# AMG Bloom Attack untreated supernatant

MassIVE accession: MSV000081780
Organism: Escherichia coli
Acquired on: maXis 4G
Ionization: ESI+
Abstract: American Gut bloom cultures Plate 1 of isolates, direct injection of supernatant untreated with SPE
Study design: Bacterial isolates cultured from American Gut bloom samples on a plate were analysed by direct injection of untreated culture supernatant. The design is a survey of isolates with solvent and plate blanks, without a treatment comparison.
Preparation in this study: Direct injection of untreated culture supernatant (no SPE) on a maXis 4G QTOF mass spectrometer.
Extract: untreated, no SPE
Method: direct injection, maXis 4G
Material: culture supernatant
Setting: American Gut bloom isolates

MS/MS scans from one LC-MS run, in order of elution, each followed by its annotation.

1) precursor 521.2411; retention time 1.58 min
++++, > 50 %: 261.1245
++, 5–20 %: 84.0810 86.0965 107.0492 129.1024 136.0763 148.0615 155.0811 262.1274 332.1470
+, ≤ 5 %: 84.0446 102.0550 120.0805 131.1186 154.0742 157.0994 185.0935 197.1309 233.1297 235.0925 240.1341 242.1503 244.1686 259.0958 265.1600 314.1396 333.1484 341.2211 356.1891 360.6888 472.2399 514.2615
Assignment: The ion is C28H33N4O6+.

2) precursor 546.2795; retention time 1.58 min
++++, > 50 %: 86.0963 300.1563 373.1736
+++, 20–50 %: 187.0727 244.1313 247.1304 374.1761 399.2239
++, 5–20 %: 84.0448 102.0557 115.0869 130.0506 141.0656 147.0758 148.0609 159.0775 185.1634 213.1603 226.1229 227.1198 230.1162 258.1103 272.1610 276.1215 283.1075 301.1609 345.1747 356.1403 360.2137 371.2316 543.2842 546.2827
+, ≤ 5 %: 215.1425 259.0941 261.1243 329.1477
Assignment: C23H40N5O10+; most likely C23H39N5O10 as [M+H]+. No structure assigned.

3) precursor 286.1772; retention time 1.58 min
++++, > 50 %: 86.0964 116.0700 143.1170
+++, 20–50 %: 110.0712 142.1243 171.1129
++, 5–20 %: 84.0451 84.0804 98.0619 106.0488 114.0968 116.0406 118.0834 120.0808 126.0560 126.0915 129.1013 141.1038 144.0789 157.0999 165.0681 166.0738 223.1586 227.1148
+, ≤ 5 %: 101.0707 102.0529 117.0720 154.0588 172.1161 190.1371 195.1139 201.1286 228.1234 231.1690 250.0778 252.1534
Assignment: Assigned ions: 171.1129 C8H15N2O2+, 143.1170 C7H15N2O+, 116.0700 C5H10NO2+, 110.0712 C5H8N3+, 86.0964 C5H12N+, 84.0804 C5H10N+. C13H24N3O4+; most likely C13H23N3O4 as [M+H]+. No structure assigned. Class: Carboxylic acids and derivatives.
Ranked candidates for C13H23N3O4 [M+H]+: Gly-Leu-Pro, CC(C)CC(NC(=O)CN)C(=O)N1CCCC1C(=O)O: 0.26; Gly-Ile-Pro, CCC(C)C(NC(=O)CN)C(=O)N1CCCC1C(=O)O: 0.11; CC(C)CC(N)C(=O)NCC(=O)N1CCCC1C(=O)O: 0.05; other: 0.58
